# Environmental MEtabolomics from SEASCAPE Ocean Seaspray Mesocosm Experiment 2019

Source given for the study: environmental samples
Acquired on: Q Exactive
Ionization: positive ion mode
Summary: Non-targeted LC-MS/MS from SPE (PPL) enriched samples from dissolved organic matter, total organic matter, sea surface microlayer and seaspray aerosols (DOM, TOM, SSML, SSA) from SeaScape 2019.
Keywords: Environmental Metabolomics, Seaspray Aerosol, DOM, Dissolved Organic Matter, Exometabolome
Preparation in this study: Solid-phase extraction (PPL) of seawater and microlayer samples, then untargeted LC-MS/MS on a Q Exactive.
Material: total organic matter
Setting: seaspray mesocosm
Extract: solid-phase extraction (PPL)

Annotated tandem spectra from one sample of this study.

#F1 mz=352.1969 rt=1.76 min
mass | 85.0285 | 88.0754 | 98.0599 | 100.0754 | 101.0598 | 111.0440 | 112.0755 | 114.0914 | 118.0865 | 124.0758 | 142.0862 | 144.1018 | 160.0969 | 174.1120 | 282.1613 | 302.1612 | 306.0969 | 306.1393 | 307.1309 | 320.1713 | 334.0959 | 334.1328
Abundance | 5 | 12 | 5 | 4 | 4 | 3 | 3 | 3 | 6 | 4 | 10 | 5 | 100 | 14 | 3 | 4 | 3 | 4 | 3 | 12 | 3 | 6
label | C4H5O2+ | C4H10NO+ | C5H8NO+ | - | C5H9O2+ | - | - | - | C5H12NO2+ | - | C7H12NO2+ | C7H14NO2+ | C7H14NO3+ | C8H16NO3+ | - | - | - | - | - | C14H26NO7+ (CH4O lost) | - | -
Annotation: C15H30NO8+; most likely C15H29NO8 as [M+H]+. No structure assigned. Likely class: Organooxygen compounds.

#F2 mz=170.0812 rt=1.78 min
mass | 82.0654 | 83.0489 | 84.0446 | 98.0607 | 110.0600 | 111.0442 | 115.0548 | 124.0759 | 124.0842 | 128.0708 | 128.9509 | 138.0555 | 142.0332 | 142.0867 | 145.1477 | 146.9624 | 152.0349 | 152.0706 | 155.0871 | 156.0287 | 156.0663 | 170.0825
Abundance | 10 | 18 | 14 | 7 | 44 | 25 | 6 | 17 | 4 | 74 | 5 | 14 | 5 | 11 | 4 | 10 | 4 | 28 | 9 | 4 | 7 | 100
label | C5H8N+ (C3H4O3 lost) | C5H7O+ (C3H5NO2 lost) | C4H6NO+ (C4H6O2 lost) | C5H8NO+ (C3H4O2 lost) | C6H8NO+ (C2H4O2 lost) | C6H7O2+ (C2H5NO lost) | - | C7H10NO+ (CH2O2 lost) | - | C6H10NO2+ (C2H2O lost) | - | C7H8NO2+ (CH4O lost) | - | C7H12NO2+ (CO lost) | - | - | - | C8H10NO2+ (H2O lost) | - | - | C7H10NO3+ (CH2 lost) | precursor
Annotation: The ion is C8H12NO3+.

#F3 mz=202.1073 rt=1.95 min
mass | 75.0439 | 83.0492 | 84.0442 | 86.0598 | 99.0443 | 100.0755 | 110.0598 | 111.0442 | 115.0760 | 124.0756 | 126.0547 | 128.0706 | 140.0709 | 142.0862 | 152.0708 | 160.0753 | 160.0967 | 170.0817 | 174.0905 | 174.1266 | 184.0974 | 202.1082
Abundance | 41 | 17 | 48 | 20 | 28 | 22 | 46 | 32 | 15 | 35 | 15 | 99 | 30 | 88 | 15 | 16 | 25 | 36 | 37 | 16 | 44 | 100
label | C3H7O2+ | C5H7O+ | C4H6NO+ | C4H8NO+ | C5H7O2+ | C5H10NO+ | C6H8NO+ (C3H8O3 lost) | C6H7O2+ (C3H9NO2 lost) | C6H11O2+ (C3H5NO2 lost) | C7H10NO+ (C2H6O3 lost) | C6H8NO2+ (C3H8O2 lost) | C6H10NO2+ (C3H6O2 lost) | C7H10NO2+ (C2H6O2 lost) | C7H12NO2+ (C2H4O2 lost) | C8H10NO2+ (CH6O2 lost) | - | C7H14NO3+ (C2H2O lost) | C8H12NO3+ (CH4O lost) | - | - | C9H14NO3+ (H2O lost) | precursor
Annotation: The ion is C9H16NO4+.

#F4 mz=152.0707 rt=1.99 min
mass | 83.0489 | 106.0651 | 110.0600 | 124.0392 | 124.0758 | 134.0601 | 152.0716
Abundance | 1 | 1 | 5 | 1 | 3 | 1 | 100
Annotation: No confident match or formula.

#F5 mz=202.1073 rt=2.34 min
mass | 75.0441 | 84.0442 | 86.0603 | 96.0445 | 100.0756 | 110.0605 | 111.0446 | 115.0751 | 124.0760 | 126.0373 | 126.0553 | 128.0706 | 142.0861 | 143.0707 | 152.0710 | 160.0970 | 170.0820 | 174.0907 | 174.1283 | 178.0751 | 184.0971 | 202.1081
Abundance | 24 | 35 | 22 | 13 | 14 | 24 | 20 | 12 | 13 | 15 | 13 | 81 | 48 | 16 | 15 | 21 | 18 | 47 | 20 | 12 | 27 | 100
label | C3H7O2+ | C4H6NO+ | C4H8NO+ | C5H6NO+ | C5H10NO+ | C6H8NO+ (C3H8O3 lost) | C6H7O2+ (C3H9NO2 lost) | C6H11O2+ (C3H5NO2 lost) | C7H10NO+ (C2H6O3 lost) | - | C6H8NO2+ (C3H8O2 lost) | C6H10NO2+ (C3H6O2 lost) | C7H12NO2+ (C2H4O2 lost) | C7H11O3+ (C2H5NO lost) | C8H10NO2+ (CH6O2 lost) | C7H14NO3+ (C2H2O lost) | C8H12NO3+ (CH4O lost) | - | - | - | C9H14NO3+ (H2O lost) | precursor
Annotation: The ion is C9H16NO4+.

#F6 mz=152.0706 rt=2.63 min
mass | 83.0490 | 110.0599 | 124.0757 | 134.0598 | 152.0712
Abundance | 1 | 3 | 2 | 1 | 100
label | C5H7O+ (C3H3NO lost) | C6H8NO+ (C2H2O lost) | C7H10NO+ (CO lost) | C8H8NO+ (H2O lost) | precursor
Annotation: C8H10NO2+; most likely C8H9NO2 as [M+H]+. No structure assigned.
Chance of each structure for C8H9NO2 [M+H]+: Acetaminophen, CC(=O)Nc1ccc(O)cc1 (0.30); 4-(1-hydroxyethenyl)-1-methylpyridin-2-one, C=C(O)c1ccn(C)c(=O)c1 (0.04); something else (0.66)

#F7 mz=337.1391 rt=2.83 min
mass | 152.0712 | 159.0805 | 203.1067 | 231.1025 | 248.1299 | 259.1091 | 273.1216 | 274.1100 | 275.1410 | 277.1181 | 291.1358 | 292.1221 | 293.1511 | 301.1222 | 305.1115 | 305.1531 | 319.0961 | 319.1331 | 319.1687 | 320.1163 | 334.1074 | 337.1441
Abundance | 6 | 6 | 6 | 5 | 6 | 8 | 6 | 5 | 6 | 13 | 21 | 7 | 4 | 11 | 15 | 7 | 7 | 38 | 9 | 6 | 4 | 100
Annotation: No confident match or formula.

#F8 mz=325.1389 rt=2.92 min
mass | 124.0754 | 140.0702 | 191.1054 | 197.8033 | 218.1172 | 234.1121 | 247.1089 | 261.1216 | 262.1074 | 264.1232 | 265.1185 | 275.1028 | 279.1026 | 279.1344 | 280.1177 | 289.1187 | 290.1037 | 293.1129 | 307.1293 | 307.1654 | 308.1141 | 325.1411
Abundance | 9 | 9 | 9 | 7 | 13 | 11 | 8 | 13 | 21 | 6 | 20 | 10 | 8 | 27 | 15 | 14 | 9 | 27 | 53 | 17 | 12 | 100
label | C7H10NO+ | C7H10NO2+ | - | - | C13H16NO2+ | C13H16NO3+ (C2H5NO3 lost) | - | - | C14H16NO4+ (CH5NO2 lost) | C14H18NO4+ (CH3NO2 lost) | C13H17N2O4+ (C2H4O2 lost) | C14H15N2O4+ (CH6O2 lost) | - | C14H19N2O4+ (CH2O2 lost) | C14H18NO5+ (CH3NO lost) | C15H17N2O4+ (2 H2O lost) | - | C14H17N2O5+ (CH4O lost) | C15H19N2O5+ (H2O lost) | - | - | precursor
Annotation: Tentative composition C15H21N2O6+.

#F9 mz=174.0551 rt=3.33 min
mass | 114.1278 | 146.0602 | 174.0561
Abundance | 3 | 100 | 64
label | - | C9H8NO+ (CO lost) | precursor
Annotation: C10H8NO2+; most likely C10H7NO2 as [M+H]+. No structure assigned.
Chance of each structure for C10H7NO2 [M+H]+: 2-quinolinecarboxylic acid, O=C(O)c1ccc2ccccc2n1 (0.36); N-Phenylmaleimide, O=C1C=CC(=O)N1c1ccccc1 (0.08); 8-hydroxyisoquinoline-5-carbaldehyde, O=Cc1ccc(O)c2cnccc12 (0.04); something else (0.52)

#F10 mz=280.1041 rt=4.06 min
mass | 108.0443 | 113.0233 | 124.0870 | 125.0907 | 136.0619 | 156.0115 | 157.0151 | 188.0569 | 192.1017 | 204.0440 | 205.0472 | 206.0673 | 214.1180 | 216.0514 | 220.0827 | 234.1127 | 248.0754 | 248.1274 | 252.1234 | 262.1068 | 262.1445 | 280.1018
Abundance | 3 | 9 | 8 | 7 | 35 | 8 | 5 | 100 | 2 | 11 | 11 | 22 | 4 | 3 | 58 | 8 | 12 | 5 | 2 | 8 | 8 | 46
label | - | C5H5O3+ | C6H10N3+ | - | C5H6N5+ | - | - | C8H6N5O+ (C3H8O3 lost) | - | - | C9H7N3O3+• | C8H8N5O2+ (C3H6O2 lost) | - | - | C9H10N5O2+ (C2H4O2 lost) | - | - | - | - | - | - | precursor
Annotation: C11H14N5O4+; most likely C11H13N5O4 as [M+H]+. No structure assigned. Likely class: Carboxylic acids and derivatives.
Chance of each structure for C11H13N5O4 [M+H]+: COC(=O)CC(Nc1ncnc2nc[nH]c12)C(=O)OC (in silico) (0.17); something else (0.83)

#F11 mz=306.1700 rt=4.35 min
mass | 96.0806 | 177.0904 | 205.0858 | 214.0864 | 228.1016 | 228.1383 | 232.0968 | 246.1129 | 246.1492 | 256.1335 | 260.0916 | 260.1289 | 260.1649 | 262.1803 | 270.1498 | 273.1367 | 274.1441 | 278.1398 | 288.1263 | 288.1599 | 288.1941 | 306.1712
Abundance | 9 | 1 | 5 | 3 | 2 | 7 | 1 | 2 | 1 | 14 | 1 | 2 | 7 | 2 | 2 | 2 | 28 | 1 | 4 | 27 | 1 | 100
label | C6H10N+ | C11H13O2+ | C12H13O3+ | - | C14H14NO2+ (C3H10O2 lost) | C15H18NO+ (C2H6O3 lost) | C13H14NO3+ (C4H10O lost) | C14H16NO3+ (C3H8O lost) | C15H20NO2+ (C2H4O2 lost) | C16H18NO2+ (CH6O2 lost) | - | C15H18NO3+ (C2H6O lost) | C16H22NO2+ (CH2O2 lost) | C16H24NO2+ (CO2 lost) | - | - | C16H20NO3+ (CH4O lost) | - | - | C17H22NO3+ (H2O lost) | - | precursor
Annotation: C17H24NO4+; most likely C17H23NO4 as [M+H]+. No structure assigned.
Chance of each structure for C17H23NO4 [M+H]+: COC1CC=C2CCN3CCCC4(O)COC(=O)C=C4C23C1 (0.21); COC1CC=C2CCN3CCCC4(CO)OC(=O)C=C4C23C1 (0.06); CCC1=CC2CC3(OC(=O)C=C13)C1CCC(C(OC)OC)N21 (0.04); COC(=O)CCC1CC2=CC(=O)OC23CC1N1CCCCC13 (in silico) (0.03); something else (0.66)

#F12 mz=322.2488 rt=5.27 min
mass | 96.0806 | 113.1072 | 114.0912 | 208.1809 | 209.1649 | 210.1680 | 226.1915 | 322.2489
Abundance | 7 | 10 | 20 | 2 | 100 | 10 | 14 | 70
label | C6H10N+ | C6H13N2+ | C6H12NO+ | - | C12H21N2O+ | - | C12H24N3O+ (C6H8O lost) | precursor
Annotation: Tentative composition C18H32N3O2+.

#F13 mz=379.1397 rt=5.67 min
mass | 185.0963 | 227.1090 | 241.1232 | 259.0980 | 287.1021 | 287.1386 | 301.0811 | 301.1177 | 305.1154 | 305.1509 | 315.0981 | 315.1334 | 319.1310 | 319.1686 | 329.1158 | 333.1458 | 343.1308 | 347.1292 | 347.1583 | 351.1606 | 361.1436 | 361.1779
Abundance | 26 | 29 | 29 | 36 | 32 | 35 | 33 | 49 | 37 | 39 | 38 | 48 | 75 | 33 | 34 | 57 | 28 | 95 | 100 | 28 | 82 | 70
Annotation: Unknown.

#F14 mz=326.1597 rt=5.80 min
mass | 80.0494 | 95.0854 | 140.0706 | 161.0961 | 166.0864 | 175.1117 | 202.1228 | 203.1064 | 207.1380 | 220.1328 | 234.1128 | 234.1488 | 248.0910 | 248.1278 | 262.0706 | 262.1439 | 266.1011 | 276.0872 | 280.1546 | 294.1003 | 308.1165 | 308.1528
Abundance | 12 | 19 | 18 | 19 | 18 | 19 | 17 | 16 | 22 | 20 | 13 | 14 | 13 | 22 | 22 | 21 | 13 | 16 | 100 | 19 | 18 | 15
label | C5H6N+ | C7H11+ | C7H10NO2+ | C11H13O+ | C9H12NO2+ | C12H15O+ | C13H16NO+ | C13H15O2+ | C13H19O2+ | C13H18NO2+ | C13H16NO3+ (C3H8O3 lost) | C14H20NO2+ (C2H4O4 lost) | C13H14NO4+ (C3H10O2 lost) | C14H18NO3+ (C2H6O3 lost) | - | C15H20NO3+ (CH2O2 + H2O lost) | - | - | C15H22NO4+ (CH2O2 lost) | - | - | -
Annotation: C16H24NO6+; most likely C16H23NO6 as [M+H]+. No structure assigned. Likely class: Carboxylic acids and derivatives.
Chance of each structure for C16H23NO6 [M+H]+: COC(=O)CC1C(C(C)=CC=CC(C)C(=O)O)CNC1C(=O)O (in silico) (0.09); CC(=CC=CC(C)(C)C(=O)O)C1CNC(C(=O)O)C1CC(=O)O (0.06); COC(=O)C(C)C=CC=C(C)C1CNC(C(=O)O)C1CC(=O)O (in silico) (0.03); something else (0.82)

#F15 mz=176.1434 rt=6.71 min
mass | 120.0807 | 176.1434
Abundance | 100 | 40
label | C8H10N+ (C4H8 lost) | precursor
Annotation: The ion is C12H18N+.

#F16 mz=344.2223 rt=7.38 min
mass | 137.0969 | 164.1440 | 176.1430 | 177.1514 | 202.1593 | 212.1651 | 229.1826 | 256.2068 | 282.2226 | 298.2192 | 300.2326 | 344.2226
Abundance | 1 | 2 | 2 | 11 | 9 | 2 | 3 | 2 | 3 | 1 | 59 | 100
label | - | - | - | C12H19N+• | C14H20N+ | - | - | - | - | - | C20H30NO+ (CO2 lost) | precursor
Annotation: C21H30NO3+; most likely C21H29NO3 as [M+H]+. No structure assigned. Likely class: Pyridines and derivatives.
Chance of each structure for C21H29NO3 [M+H]+: CCc1cc(CCC2(C3CCCC3)CC(=O)CC(=O)O2)cc(CC)n1 (0.30); something else (0.70)

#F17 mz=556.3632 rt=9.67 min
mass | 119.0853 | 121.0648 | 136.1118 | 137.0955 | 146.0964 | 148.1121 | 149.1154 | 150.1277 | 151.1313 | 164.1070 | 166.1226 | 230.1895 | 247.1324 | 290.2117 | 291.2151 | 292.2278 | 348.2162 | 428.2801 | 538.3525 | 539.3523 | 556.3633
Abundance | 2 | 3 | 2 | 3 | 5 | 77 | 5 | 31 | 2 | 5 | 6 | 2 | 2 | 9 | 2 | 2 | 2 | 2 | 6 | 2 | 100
label | - | - | - | - | C10H12N+ | C10H14N+ | - | C10H16N+ | - | C10H14NO+ | C10H16NO+ | - | - | C18H28NO2+ | - | - | - | - | C33H48NO5+ (H2O lost) | - | precursor
Annotation: Formula only (level 4): ion C33H50NO6+; adduct uncertain.

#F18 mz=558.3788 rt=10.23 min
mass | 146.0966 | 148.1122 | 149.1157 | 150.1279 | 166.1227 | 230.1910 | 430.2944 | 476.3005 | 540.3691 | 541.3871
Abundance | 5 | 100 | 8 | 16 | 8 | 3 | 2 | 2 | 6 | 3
label | C10H12N+ | C10H14N+ | - | C10H16N+ | C10H16NO+ | - | - | - | C33H50NO5+ (H2O lost) | -
Annotation: Formula only (level 4): ion C33H52NO6+; adduct uncertain.

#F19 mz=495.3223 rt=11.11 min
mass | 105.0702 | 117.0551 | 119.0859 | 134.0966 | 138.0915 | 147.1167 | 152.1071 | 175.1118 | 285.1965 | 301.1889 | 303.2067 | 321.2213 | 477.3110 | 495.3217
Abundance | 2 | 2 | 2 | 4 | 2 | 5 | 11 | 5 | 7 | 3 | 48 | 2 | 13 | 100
label | - | - | C9H11+ | C9H12N+ | - | C11H15+ | C9H14NO+ | C12H15O+ | C18H25N2O+ | - | C18H27N2O2+ | C23H29O+ | C30H41N2O3+ (H2O lost) | precursor
Annotation: The ion is C30H43N2O4+.

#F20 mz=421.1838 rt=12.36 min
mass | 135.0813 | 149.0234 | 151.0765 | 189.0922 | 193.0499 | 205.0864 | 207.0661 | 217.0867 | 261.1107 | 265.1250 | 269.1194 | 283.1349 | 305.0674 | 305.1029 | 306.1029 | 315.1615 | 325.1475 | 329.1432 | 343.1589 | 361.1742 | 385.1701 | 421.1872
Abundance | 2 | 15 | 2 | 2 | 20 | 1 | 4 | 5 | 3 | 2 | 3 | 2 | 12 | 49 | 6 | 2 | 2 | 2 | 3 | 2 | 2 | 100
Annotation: Not annotated.

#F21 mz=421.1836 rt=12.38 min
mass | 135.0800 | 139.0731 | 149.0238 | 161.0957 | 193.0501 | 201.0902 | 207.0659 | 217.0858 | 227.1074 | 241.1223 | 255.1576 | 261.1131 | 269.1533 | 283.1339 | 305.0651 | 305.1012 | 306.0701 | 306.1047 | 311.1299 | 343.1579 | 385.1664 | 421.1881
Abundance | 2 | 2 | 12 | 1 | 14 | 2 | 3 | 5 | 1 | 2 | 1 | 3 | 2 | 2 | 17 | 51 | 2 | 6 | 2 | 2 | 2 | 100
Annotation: Not annotated.

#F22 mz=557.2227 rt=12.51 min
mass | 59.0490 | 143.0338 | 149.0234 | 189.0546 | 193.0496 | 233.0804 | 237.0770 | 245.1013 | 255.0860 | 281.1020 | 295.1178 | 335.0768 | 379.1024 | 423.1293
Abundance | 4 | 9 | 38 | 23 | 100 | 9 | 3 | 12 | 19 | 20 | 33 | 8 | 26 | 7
label | - | C6H7O4+ | C8H5O3+ | C11H9O3+ | C10H9O4+ | C13H13O4+ | - | C11H17O6+ | C12H15O6+ | C14H17O6+ | C15H19O6+ | C16H15O8+ | C18H19O9+ | C20H23O10+
Annotation: Tentative composition C26H37O13+.

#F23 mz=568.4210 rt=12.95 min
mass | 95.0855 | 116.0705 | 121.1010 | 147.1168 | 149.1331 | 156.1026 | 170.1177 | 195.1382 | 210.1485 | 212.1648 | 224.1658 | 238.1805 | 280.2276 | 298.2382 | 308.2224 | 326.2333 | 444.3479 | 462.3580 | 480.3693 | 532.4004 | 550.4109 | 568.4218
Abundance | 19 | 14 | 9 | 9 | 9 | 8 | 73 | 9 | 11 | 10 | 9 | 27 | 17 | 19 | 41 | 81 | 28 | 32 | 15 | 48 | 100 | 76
label | C7H11+ | C5H10NO2+ | C9H13+ | C11H15+ | C11H17+ | C8H14NO2+ | C9H16NO2+ | C12H19O2+ | C12H20NO2+ | C12H22NO2+ | - | C14H24NO2+ | C17H30NO2+ | C17H32NO3+ | C18H30NO3+ | C18H32NO4+ | - | C28H48NO4+ | C28H50NO5+ (C4H8O2 lost) | C32H54NO5+ (2 H2O lost) | C32H56NO6+ (H2O lost) | precursor
Annotation: The ion is C32H58NO7+.

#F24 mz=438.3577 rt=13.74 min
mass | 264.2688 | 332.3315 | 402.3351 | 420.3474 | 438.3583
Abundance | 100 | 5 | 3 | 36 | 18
label | C18H34N+ | C23H42N+ | - | C26H46NO3+ (H2O lost) | precursor
Annotation: The ion is C26H48NO4+.

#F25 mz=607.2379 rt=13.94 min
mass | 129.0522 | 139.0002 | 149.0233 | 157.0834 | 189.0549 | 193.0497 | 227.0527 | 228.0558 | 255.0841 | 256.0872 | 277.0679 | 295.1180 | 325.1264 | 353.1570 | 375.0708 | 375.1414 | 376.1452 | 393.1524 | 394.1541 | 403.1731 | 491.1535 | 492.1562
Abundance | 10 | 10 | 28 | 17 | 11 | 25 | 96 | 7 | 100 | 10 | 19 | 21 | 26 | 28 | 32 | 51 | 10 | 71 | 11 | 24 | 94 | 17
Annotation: No annotation.
